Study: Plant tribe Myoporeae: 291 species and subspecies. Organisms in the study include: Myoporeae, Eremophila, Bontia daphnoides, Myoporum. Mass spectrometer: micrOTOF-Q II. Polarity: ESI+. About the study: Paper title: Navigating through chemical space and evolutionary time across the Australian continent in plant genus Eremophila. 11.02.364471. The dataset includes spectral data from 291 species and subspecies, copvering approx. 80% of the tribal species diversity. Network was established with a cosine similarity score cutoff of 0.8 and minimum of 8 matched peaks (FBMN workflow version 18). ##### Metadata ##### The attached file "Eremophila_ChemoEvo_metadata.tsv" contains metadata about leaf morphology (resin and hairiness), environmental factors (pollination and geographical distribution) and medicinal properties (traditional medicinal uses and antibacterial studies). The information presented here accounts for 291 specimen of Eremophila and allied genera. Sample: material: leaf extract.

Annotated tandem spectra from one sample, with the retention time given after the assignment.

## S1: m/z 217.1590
(67.050 7),
(69.068 7),
(77.035 7),
(80.058 8),
(81.033 100) C5H5O+ (C10H16 lost),
(81.074 8),
(91.052 17) C7H7+ (C8H14O lost),
(93.070 18) C7H9+ (C8H12O lost),
(95.086 12) C7H11+ (C8H10O lost),
(105.071 25) C8H9+ (C7H12O lost),
(107.085 16) C8H11+ (C7H10O lost),
(109.068 8),
(109.103 13),
(119.089 12),
(121.065 18) C8H9O+ (C7H12 lost),
(123.116 11) C9H15+ (C6H6O lost),
(131.087 11),
(133.066 15) C9H9O+ (C6H12 lost),
(133.100 8) C10H13+ (C5H8O lost),
(135.115 10),
(143.086 19) C11H11+ (C4H10O lost),
(147.084 12),
(157.106 11),
(159.115 8) C12H15+ (C3H6O lost),
(161.102 9),
(171.111 9),
(199.146 10) C15H19+ (H2O lost),
(217.159 10) C15H21O+ (precursor)
Identity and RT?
Ion formula C15H21O+; adduct and structure open. Retention time: 14.8 min.

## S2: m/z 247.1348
(81.033 4),
(81.070 2),
(83.049 100) C5H7O+ (C10H12O2 lost),
(84.052 2),
(95.013 12) C5H3O2+ (C10H16O lost),
(105.070 3),
(109.064 7) C7H9O+ (C8H10O2 lost),
(123.081 3),
(133.064 6) C9H9O+ (C6H10O2 lost),
(147.080 3),
(151.075 35) C9H11O2+ (C6H8O lost)
Annotation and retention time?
Ion formula C15H19O3+; adduct and structure open. Retention time: 13.4 min.

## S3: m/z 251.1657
(81.033 4) C5H5O+ (C10H18O2 lost),
(81.070 3),
(83.049 100) C5H7O+ (C10H16O2 lost),
(84.052 10),
(95.013 19) C5H3O2+ (C10H20O lost),
(105.070 4),
(109.064 6) C7H9O+ (C8H14O2 lost),
(123.080 3),
(133.065 6) C9H9O+ (C6H14O2 lost),
(147.081 4),
(151.075 37) C9H11O2+ (C6H12O lost),
(152.079 7)
What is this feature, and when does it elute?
Ion formula C15H23O3+; adduct and structure open. Another ion of the same compound would help confirm this. Retention time: 13.8 min.

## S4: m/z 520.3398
(83.050 30) C5H7O+,
(86.095 4),
(104.107 6) C5H14NO+,
(151.073 5),
(181.120 5),
(184.073 81) C5H15NO4P+,
(185.076 8),
(219.173 2),
(249.086 2),
(271.130 100),
(272.134 13),
(273.141 2),
(283.091 2),
(385.203 2),
(520.339 4) C26H51NO7P+ (precursor)
Which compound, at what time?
Level 3: LPC 18:2 | C26H50NO7P | [M+H]+. Retention time: 15.4 min.

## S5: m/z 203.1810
(46.923 9),
(67.054 41) C5H7+ (C10H16 lost),
(79.054 30) C6H7+ (C9H16 lost),
(81.069 25) C6H9+ (C9H14 lost),
(91.053 29) C7H7+ (C8H16 lost),
(93.070 15) C7H9+ (C8H14 lost),
(95.085 100) C7H11+ (C8H12 lost),
(102.091 12),
(102.141 9),
(105.068 53) C8H9+ (C7H14 lost),
(107.087 47) C8H11+ (C7H12 lost),
(107.118 8),
(108.093 7),
(109.101 41) C8H13+ (C7H10 lost),
(119.083 23),
(120.090 10),
(121.100 16) C9H13+ (C6H10 lost),
(123.117 9) C9H15+ (C6H8 lost),
(133.103 17),
(134.076 8),
(135.120 9),
(143.087 12),
(145.066 10),
(145.103 14),
(146.103 10),
(147.119 39),
(148.117 7),
(161.132 8) C12H17+ (C3H6 lost)
Annotation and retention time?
Ion formula C15H23+; adduct and structure open. Retention time: 14.8 min.

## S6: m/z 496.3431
(83.048 42) C5H7O+,
(86.096 4),
(104.107 60) C5H14NO+,
(125.038 2),
(135.115 2),
(151.076 13) C9H11O2+,
(181.123 4),
(184.073 100) C5H15NO4P+,
(185.076 7),
(258.107 3),
(303.164 2),
(313.279 3),
(478.327 7) C24H49NO6P+ (H2O lost),
(479.331 3),
(496.337 39) C24H51NO7P+ (precursor)
What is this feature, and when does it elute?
Fragments are those of a lysophosphatidylcholine. Mass fits LPC 16:0, C24H50NO7P, as [M+H]+. The spectrum gives chain length, not branching or attachment site. Retention time: 16.5 min.

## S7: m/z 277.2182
(67.054 20) C5H7+,
(69.070 7) C5H9+,
(77.038 14) C6H5+,
(79.055 47) C6H7+ (C12H22O2 lost),
(80.057 4),
(81.069 25) C6H9+ (C12H20O2 lost),
(83.050 14) C5H7O+ (C13H22O lost),
(83.084 8) C6H11+ (C12H18O2 lost),
(91.054 19) C7H7+ (C11H22O2 lost),
(93.070 100) C7H9+ (C11H20O2 lost),
(93.108 3),
(94.073 7),
(95.086 22) C7H11+ (C11H18O2 lost),
(97.064 3),
(97.102 4),
(105.070 10) C8H9+ (C10H20O2 lost),
(107.085 38) C8H11+ (C10H18O2 lost),
(109.102 7) C8H13+ (C10H16O2 lost),
(119.087 10) C9H11+ (C9H18O2 lost),
(120.088 3),
(121.102 33) C9H13+ (C9H16O2 lost),
(122.105 3),
(123.119 4),
(133.101 10) C10H13+ (C8H16O2 lost),
(135.115 30) C10H15+ (C8H14O2 lost),
(136.118 3),
(147.114 7),
(149.132 11) C11H17+ (C7H12O2 lost)
Annotation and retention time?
Tentative composition C18H29O2+. Retention time: 14.7 min.

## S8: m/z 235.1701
(67.054 37) C5H7+ (C10H16O2 lost),
(69.071 42) C5H9+ (C10H14O2 lost),
(79.054 32) C6H7+ (C9H16O2 lost),
(81.069 34) C6H9+ (C9H14O2 lost),
(83.049 39) C5H7O+ (C10H16O lost),
(83.084 43),
(91.055 42) C7H7+ (C8H16O2 lost),
(93.070 100) C7H9+ (C8H14O2 lost),
(95.049 64) C6H7O+ (C9H16O lost),
(95.084 31) C7H11+ (C8H12O2 lost),
(105.070 46) C8H9+ (C7H14O2 lost),
(107.087 86),
(109.063 26) C7H9O+ (C8H14O lost),
(109.102 29) C8H13+ (C7H10O2 lost),
(111.080 19) C7H11O+ (C8H12O lost),
(119.085 71) C9H11+ (C6H12O2 lost),
(121.103 31),
(123.043 29) C7H7O2+ (C8H16 lost),
(125.098 26),
(133.101 59) C10H13+ (C5H10O2 lost),
(135.081 38) C9H11O+ (C6H12O lost),
(139.077 20),
(147.080 18) C10H11O+ (C5H12O lost),
(153.090 54) C9H13O2+ (C6H10 lost),
(161.096 21) C11H13O+ (C4H10O lost),
(165.093 21),
(167.104 17),
(179.108 33)
Which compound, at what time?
Ion formula C15H23O2+; adduct and structure open. Retention time: 16.0 min.

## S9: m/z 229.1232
(67.054 6) C5H7+ (C10H10O2 lost),
(69.032 7) C4H5O+ (C11H12O lost),
(77.038 9) C6H5+ (C9H12O2 lost),
(79.054 6) C6H7+ (C9H10O2 lost),
(81.032 9) C5H5O+ (C10H12O lost),
(83.049 100) C5H7O+ (C10H10O lost),
(91.055 7) C7H7+ (C8H10O2 lost),
(93.070 20) C7H9+ (C8H8O2 lost),
(95.012 74) C5H3O2+ (C10H14 lost),
(95.050 17) C6H7O+ (C9H10O lost),
(105.070 46) C8H9+ (C7H8O2 lost),
(107.087 5) C8H11+ (C7H6O2 lost),
(119.085 8) C9H11+ (C6H6O2 lost),
(121.027 7) C7H5O2+ (C8H12 lost),
(121.065 56) C8H9O+ (C7H8O lost),
(121.100 10) C9H13+ (C6H4O2 lost),
(122.072 6),
(128.062 15),
(129.068 7),
(133.066 24) C9H9O+ (C6H8O lost),
(133.101 26) C10H13+ (C5H4O2 lost),
(135.081 8) C9H11O+ (C6H6O lost),
(143.087 36) C11H11+ (C4H6O2 lost),
(144.089 5),
(145.065 13) C10H9O+ (C5H8O lost),
(147.082 8),
(159.082 12),
(161.098 26)
What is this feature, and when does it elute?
Ion formula C15H17O2+; adduct and structure open. Retention time: 15.2 min.

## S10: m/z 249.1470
(81.033 4) C5H5O+ (C10H16O2 lost),
(81.069 3),
(83.049 100) C5H7O+ (C10H14O2 lost),
(84.052 6),
(95.013 21) C5H3O2+ (C10H18O lost),
(105.069 4) C8H9+ (C7H12O3 lost),
(109.065 7) C7H9O+ (C8H12O2 lost),
(123.080 3),
(133.064 6) C9H9O+ (C6H12O2 lost),
(147.080 6) C10H11O+ (C5H10O2 lost),
(151.075 36) C9H11O2+ (C6H10O lost),
(152.078 3)
Identity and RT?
Ion C15H21O3+, likely [M+H]+ of C15H20O3; structure open. Retention time: 14.3 min.
Candidates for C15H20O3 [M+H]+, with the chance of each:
Dehydrongaione, CC(C)=CC(=O)CC1(C)CCC(c2ccoc2)O1 24%
1-(furan-3-yl)-4,8-dimethylnon-7-ene-1,6-dione, CC(C)=CC(=O)CC(C)CCC(=O)c1ccoc1 8%
CC(C)=CC(=O)C1C(C)CCC1(O)c1ccoc1 7%
other 61%

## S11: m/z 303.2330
(69.070 4) C5H9+,
(82.918 4),
(83.050 4) C5H7O+,
(83.085 3),
(105.070 4) C8H9+ (C12H22O2 lost),
(107.086 3),
(109.101 7) C8H13+ (C12H18O2 lost),
(121.067 6),
(131.082 3),
(135.079 6) C9H11O+ (C11H20O lost),
(136.065 3),
(147.081 8) C10H11O+ (C10H20O lost),
(158.073 4),
(159.081 12) C11H11O+ (C9H20O lost),
(160.087 6),
(161.096 21) C11H13O+ (C9H18O lost),
(173.095 19) C12H13O+ (C8H18O lost),
(174.098 5),
(175.112 100) C12H15O+ (C8H16O lost),
(176.113 19),
(187.110 19) C13H15O+ (C7H16O lost),
(189.125 3),
(201.127 38) C14H17O+ (C6H14O lost),
(202.133 5),
(215.144 11) C15H19O+ (C5H12O lost),
(229.162 13),
(243.172 3),
(285.227 9)
Annotation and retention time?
Ion formula C20H31O2+; adduct and structure open. Retention time: 15.0 min.
Candidates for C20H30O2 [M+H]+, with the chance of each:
CC(C)=CCCC(C)C1CCC(CO)c2c(O)cc(C)cc21 7%
C=C(C)C(O)CCC(C)C1CCC(C)c2cc(O)c(C)cc21 5%
CC(C)=CCCC(C)C1c2cc(C)cc(O)c2C(C)CC1O 4%
Cc1cc(O)c2c(c1)C(C(C)CCC1OC1(C)C)CCC2C 3%
other 81%

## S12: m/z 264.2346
(60.045 10) C2H6NO+,
(69.069 5) C5H9+ (C12H21NO lost),
(81.068 28) C6H9+ (C11H21NO lost),
(82.074 2),
(83.051 12),
(84.052 5),
(91.053 3),
(91.106 4),
(93.069 13) C7H9+ (C10H21NO lost),
(94.072 3),
(95.086 9) C7H11+ (C10H19NO lost),
(97.102 4),
(98.982 3),
(107.085 12) C8H11+ (C9H19NO lost),
(108.092 3),
(109.064 3),
(109.100 13) C8H13+ (C9H17NO lost),
(121.101 100) C9H13+ (C8H17NO lost),
(121.148 3),
(122.103 6),
(123.115 5) C9H15+ (C8H15NO lost),
(125.061 4),
(135.116 12) C10H15+ (C7H15NO lost),
(149.132 24) C11H17+ (C6H13NO lost),
(150.133 3),
(163.148 5) C12H19+ (C5H11NO lost),
(167.069 6),
(205.194 14) C15H25+ (C2H5NO lost)
Annotation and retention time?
Ion formula C17H30NO+; adduct and structure open. Likely class: Prenol lipids. Retention time: 15.9 min.
Candidates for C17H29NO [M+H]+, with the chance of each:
CC(=O)NC1(C)CCC(C(C)=CC=CC(C)C)CC1 16%
CC(=O)NC(C)(CCC=C(C)C)C1CC=C(C)CC1 (in silico) 6%
CC(=O)NC12CCCC(C)(CCC3C1CC3(C)C)C2 4%
other 74%

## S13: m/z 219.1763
(67.058 7),
(69.068 16) C5H9+ (C10H14O lost),
(81.069 83) C6H9+ (C9H14O lost),
(83.085 7) C6H11+ (C9H12O lost),
(91.055 13) C7H7+ (C8H16O lost),
(93.069 30) C7H9+ (C8H14O lost),
(95.050 7) C6H7O+ (C9H16 lost),
(95.085 34) C7H11+ (C8H12O lost),
(103.114 7),
(105.069 16) C8H9+ (C7H14O lost),
(107.051 9),
(107.084 35),
(109.064 23) C7H9O+ (C8H14 lost),
(109.095 11),
(117.069 7) C9H9+ (C6H14O lost),
(121.066 98) C8H9O+ (C7H14 lost),
(122.068 8),
(131.090 11),
(134.067 9),
(135.080 100) C9H11O+ (C6H12 lost),
(135.114 13),
(136.118 7),
(137.133 21) C10H17+ (C5H6O lost),
(145.103 16),
(159.117 13) C12H15+ (C3H8O lost),
(161.126 7),
(177.123 11),
(201.247 10)
Which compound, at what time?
Ion formula C15H23O+; adduct and structure open. Retention time: 15.1 min.

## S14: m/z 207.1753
(67.053 16) C5H7+ (C9H16O lost),
(69.069 26) C5H9+ (C9H14O lost),
(77.037 7),
(79.052 12),
(81.070 52) C6H9+ (C8H14O lost),
(83.049 46) C5H7O+ (C9H16 lost),
(91.054 17) C7H7+ (C7H16O lost),
(93.071 30) C7H9+ (C7H14O lost),
(95.085 48) C7H11+ (C7H12O lost),
(97.064 30) C6H9O+ (C8H14 lost),
(105.070 26) C8H9+ (C6H14O lost),
(107.086 36) C8H11+ (C6H12O lost),
(109.066 37),
(109.100 41) C8H13+ (C6H10O lost),
(111.079 10) C7H11O+ (C7H12 lost),
(119.085 20) C9H11+ (C5H12O lost),
(121.099 14),
(123.080 100) C8H11O+ (C6H12 lost),
(123.115 14),
(124.084 11),
(125.097 25) C8H13O+ (C6H10 lost),
(133.101 40) C10H13+ (C4H10O lost),
(137.094 16),
(147.117 15) C11H15+ (C3H8O lost),
(149.128 7),
(151.111 21) C10H15O+ (C4H8 lost),
(163.148 7) C12H19+ (C2H4O lost),
(207.172 12) C14H23O+ (precursor)
Identity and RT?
Ion formula C14H23O+; adduct and structure open. Retention time: 14.5 min.

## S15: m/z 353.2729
(67.053 32) C5H7+,
(71.049 9) C4H7O+,
(79.054 17) C6H7+,
(81.069 67) C6H9+,
(83.087 10),
(93.069 40) C7H9+,
(95.085 64) C7H11+,
(105.068 21) C8H9+,
(107.085 36) C8H11+,
(108.091 12),
(109.100 39) C8H13+,
(121.101 53) C9H13+,
(123.118 29) C9H15+,
(131.084 23) C10H11+,
(133.102 21) C10H13+,
(135.115 50) C10H15+,
(137.135 16),
(145.102 15) C11H13+,
(147.121 9),
(149.132 46) C11H17+,
(159.117 20) C12H15+ (C9H22O4 lost),
(161.132 23) C12H17+ (C9H20O4 lost),
(163.149 22) C12H19+ (C9H18O4 lost),
(173.131 24) C13H17+ (C8H20O4 lost),
(187.151 19),
(243.207 43),
(261.220 100) C18H29O+ (C3H8O3 lost),
(262.221 29)
Identity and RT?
[M+H]+ of MG 18:3, C21H36O4. Retention time: 13.8 min.
